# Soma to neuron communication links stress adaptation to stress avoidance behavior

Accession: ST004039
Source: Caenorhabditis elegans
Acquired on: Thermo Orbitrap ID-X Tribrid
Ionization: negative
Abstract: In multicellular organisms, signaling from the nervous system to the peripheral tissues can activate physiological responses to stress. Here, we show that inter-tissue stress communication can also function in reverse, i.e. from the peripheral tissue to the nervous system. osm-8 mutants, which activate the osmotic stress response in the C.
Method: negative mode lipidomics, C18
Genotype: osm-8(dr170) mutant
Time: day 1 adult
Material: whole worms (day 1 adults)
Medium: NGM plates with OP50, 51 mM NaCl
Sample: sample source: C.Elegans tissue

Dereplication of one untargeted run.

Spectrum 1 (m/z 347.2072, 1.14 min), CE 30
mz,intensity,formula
57.035,18,C3H5O-
59.014,100,C2H3O2-
73.029,15,C3H5O2-
87.009,29,C3H3O3-
99.045,16,C5H7O2-
105.857,15,
129.092,98,C7H13O2-
131.093,14,
265.148,28,
287.187,30,C15H27O5-
295.925,17,
Annotation: The ion is C17H31O7-. Confidence 0.99.

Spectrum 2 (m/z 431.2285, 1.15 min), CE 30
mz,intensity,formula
59.014,100,C2H3O2-
73.029,18,C3H5O2-
87.009,42,C3H3O3-
113.062,23,C6H9O2-
143.071,34,C7H11O3-
353.037,27,
431.227,28,precursor
Annotation: The ion is C21H35O9-. Confidence 0.95.

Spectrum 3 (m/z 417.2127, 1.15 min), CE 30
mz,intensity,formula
57.035,12,C3H5O-
59.014,100,C2H3O2-
87.009,17,C3H3O3-
87.027,13,
Annotation: The ion is C20H33O9-. Confidence 0.97.

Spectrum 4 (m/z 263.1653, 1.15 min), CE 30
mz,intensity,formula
59.014,12,C2H3O2-
63.990,8,
74.934,8,
152.048,19,C8H8O3-•
263.165,100,precursor
Annotation: The ion is C16H23O3-. Confidence 0.90.

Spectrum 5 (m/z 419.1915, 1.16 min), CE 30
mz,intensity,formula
57.035,50,C3H5O-
59.014,100,C2H3O2-
61.988,28,
87.009,33,C3H3O3-
97.066,33,C6H9O-
109.066,22,C7H9O-
113.061,41,C6H9O2-
113.914,27,
207.061,21,
Annotation: The ion is C19H31O10-. Confidence 0.96.

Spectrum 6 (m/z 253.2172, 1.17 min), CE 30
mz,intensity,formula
57.035,11,C3H5O-
151.076,15,
209.155,64,C13H21O2-
253.218,100,precursor
Annotation: Ion C16H29O2-, likely [M-H]- of C16H30O2; structure open. Confidence 0.98.

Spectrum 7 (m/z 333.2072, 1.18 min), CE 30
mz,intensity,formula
57.035,21,C3H5O-
59.014,100,C2H3O2-
67.979,8,
87.009,31,C3H3O3-
95.050,13,C6H7O-
97.066,11,C6H9O-
99.045,15,C5H7O2-
113.061,22,C6H9O2-
143.072,9,C7H11O3-
155.107,12,C9H15O2-
279.926,8,
Annotation: The ion is C20H29O4-. Confidence 0.99.

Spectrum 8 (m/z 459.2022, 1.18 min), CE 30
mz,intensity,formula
52.083,16,
59.014,100,C2H3O2-
87.009,28,C3H3O3-
88.949,15,
97.066,31,C6H9O-
99.045,23,C5H7O2-
113.061,27,C6H9O2-
385.444,15,
411.841,16,
423.830,14,
Annotation: The ion is C25H31O8-. Confidence 0.98.

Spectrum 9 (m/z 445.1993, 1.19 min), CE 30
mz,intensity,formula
59.014,100,C2H3O2-
113.061,3,
139.078,2,
169.985,3,
284.975,8,
353.036,8,
355.168,40,C18H28O5P-
370.056,3,
385.179,26,C19H30O6P-
414.464,3,
427.055,20,
Annotation: Formula only (level 4): ion C21H34O8P-; adduct uncertain.

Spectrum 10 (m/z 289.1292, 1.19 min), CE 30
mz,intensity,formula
59.014,100,C2H3O2-
73.030,12,C3H5O2-
87.009,18,C3H3O3-
129.093,19,C7H13O2-
289.132,35,precursor
Annotation: The ion is C13H21O7-. Confidence 0.93.

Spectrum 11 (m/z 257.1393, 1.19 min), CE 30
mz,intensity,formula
57.035,33,C3H5O-
59.014,38,C2H3O2-
73.030,24,C3H5O2-
87.009,57,C3H3O3-
87.045,27,C4H7O2-
97.066,32,C6H9O-
153.092,49,C9H13O2-
155.073,29,
224.996,21,
239.093,23,
239.130,20,C13H19O4-
257.140,100,precursor
Annotation: The ion is C13H21O5-. Confidence 1.00.

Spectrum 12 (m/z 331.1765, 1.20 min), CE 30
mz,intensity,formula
59.014,100,C2H3O2-
68.943,6,
87.009,18,C3H3O3-
113.061,7,C6H9O2-
143.071,8,C7H11O3-
151.077,8,C9H11O2-
223.898,6,
271.119,12,C13H19O6-
331.179,21,precursor
Annotation: The ion is C16H27O7-. Confidence 0.98.

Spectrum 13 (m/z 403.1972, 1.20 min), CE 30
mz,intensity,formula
57.035,14,C3H5O-
59.014,100,C2H3O2-
66.990,11,
87.009,21,C3H3O3-
97.066,21,C6H9O-
113.061,20,C6H9O2-
119.082,11,
202.770,10,
403.197,15,precursor
Annotation: The ion is C19H31O9-. Confidence 0.99.

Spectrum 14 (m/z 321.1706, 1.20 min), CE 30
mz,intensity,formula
59.014,75,C2H3O2-
97.066,34,C6H9O-
99.009,100,C4H3O3-
113.061,33,C6H9O2-
221.156,72,
Annotation: The ion is C18H25O5-. Confidence 0.92.

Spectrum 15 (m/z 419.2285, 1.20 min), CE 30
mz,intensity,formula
57.035,46,C3H5O-
59.014,100,C2H3O2-
61.988,23,
97.066,26,C6H9O-
99.045,22,C5H7O2-
113.061,41,C6H9O2-
358.995,29,
Annotation: The ion is C20H35O9-. Confidence 0.94.

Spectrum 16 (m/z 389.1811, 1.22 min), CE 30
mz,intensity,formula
59.014,100,C2H3O2-
87.009,21,C3H3O3-
99.046,9,C5H7O2-
113.061,11,C6H9O2-
169.087,10,C9H13O3-
189.883,8,
222.026,9,
298.169,9,
329.160,12,C16H25O7-
Annotation: The ion is C18H29O9-. Confidence 0.98.

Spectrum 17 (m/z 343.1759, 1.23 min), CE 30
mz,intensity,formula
59.014,100,C2H3O2-
87.009,30,C3H3O3-
113.061,17,C6H9O2-
201.811,18,
277.281,17,
Annotation: The ion is C17H27O7-. Confidence 0.94.

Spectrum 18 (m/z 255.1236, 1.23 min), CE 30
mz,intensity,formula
87.009,72,C3H3O3-
123.081,93,C8H11O-
162.888,41,
173.045,100,C7H9O5-
181.993,41,
211.134,48,C12H19O3-
255.124,88,precursor
Annotation: The ion is C13H19O5-. Confidence 0.93.

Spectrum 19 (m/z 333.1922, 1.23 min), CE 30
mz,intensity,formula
53.980,7,
57.035,21,C3H5O-
59.014,100,C2H3O2-
87.009,27,C3H3O3-
95.051,17,C6H7O-
97.066,12,C6H9O-
99.082,9,C6H11O-
113.061,18,C6H9O2-
130.884,8,
143.071,16,C7H11O3-
207.020,8,
273.134,8,C13H21O6-
276.089,9,
Annotation: The ion is C16H29O7-. Another ion of the same compound would help confirm this. Confidence 0.95.

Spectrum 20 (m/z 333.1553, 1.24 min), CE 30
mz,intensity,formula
57.035,16,C3H5O-
59.014,100,C2H3O2-
61.988,7,
73.029,6,C3H5O2-
87.009,30,C3H3O3-
95.050,14,C6H7O-
97.066,11,C6H9O-
99.045,8,C5H7O2-
113.061,22,C6H9O2-
143.071,12,C7H11O3-
145.050,5,C6H9O4-
155.107,8,C9H15O2-
273.134,8,C13H21O6-
333.156,23,precursor
Annotation: Best ion formula, uncertain: C15H25O8-. Confidence 0.74.

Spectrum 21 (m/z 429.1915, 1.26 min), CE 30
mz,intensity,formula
59.014,100,C2H3O2-
84.935,25,
89.045,31,
143.072,29,C7H11O3-
149.061,60,C9H9O2-
Annotation: The ion is C24H29O7-. Confidence 0.91.

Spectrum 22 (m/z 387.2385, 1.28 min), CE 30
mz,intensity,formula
59.014,100,C2H3O2-
87.009,40,C3H3O3-
97.066,22,C6H9O-
141.017,52,
143.072,25,C7H11O3-
223.189,24,
Annotation: The ion is C20H35O7-. Another ion of the same compound would help confirm this. Confidence 0.92.

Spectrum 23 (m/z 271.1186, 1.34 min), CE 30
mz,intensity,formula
57.035,16,C3H5O-
59.014,37,C2H3O2-
73.029,14,C3H5O2-
87.009,41,C3H3O3-
97.066,16,C6H9O-
99.045,11,C5H7O2-
173.045,12,C7H9O5-
183.103,25,C10H15O3-
213.150,14,
227.130,21,C12H19O4-
229.930,13,
253.109,9,C13H17O5-
253.178,9,
271.120,100,precursor
Annotation: The ion is C13H19O6-. Confidence 0.97.

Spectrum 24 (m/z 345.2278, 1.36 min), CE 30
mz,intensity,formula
57.035,22,C3H5O-
59.014,100,C2H3O2-
113.061,24,C6H9O2-
Annotation: The ion is C18H33O6-. Confidence 0.94.

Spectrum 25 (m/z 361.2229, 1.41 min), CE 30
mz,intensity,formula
59.014,100,C2H3O2-
92.043,16,
116.948,15,
192.804,16,
301.025,25,
Annotation: The ion is C18H33O7-. Confidence 0.92.

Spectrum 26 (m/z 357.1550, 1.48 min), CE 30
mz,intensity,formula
59.014,100,C2H3O2-
87.009,42,C3H3O3-
143.072,32,C7H11O3-
147.034,22,
Annotation: The ion is C17H25O8-. Confidence 0.96.

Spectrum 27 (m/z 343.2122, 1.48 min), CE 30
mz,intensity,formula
56.087,27,
59.014,100,C2H3O2-
87.009,35,C3H3O3-
138.106,26,
Annotation: The ion is C18H31O6-. Confidence 0.98.

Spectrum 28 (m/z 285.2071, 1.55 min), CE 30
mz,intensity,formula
59.014,75,C2H3O2-
87.009,31,C3H3O3-
107.011,25,
121.029,40,C7H5O2-
285.208,100,precursor
Annotation: The ion is C16H29O4-. Confidence 0.97.

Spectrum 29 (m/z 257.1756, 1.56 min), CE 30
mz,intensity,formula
73.029,24,C3H5O2-
83.050,100,C5H7O-
84.954,20,
87.009,23,C3H3O3-
100.000,19,
153.093,35,C9H13O2-
155.071,21,C8H11O3-
195.890,23,
213.115,22,
214.026,22,
257.175,23,precursor
Annotation: The ion is C14H25O4-. Confidence 0.91.

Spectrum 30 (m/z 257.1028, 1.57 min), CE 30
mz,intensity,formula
57.035,59,C3H5O-
68.900,41,
74.948,46,
83.050,98,C5H7O-
87.009,69,C3H3O3-
127.076,53,C7H11O2-
153.093,81,C9H13O2-
195.177,50,
257.105,100,precursor
Annotation: The ion is C12H17O6-. Confidence 0.91.
Possible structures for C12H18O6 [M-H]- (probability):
tensyuic acid B, C=C(C(=O)O)C(CCCCCC(=O)OC)C(=O)O, p=0.08
2,6-diacetyl-3-methylheptanedioic acid, CC(=O)C(CCC(C)C(C(C)=O)C(=O)O)C(=O)O, p=0.04
something else, p=0.88
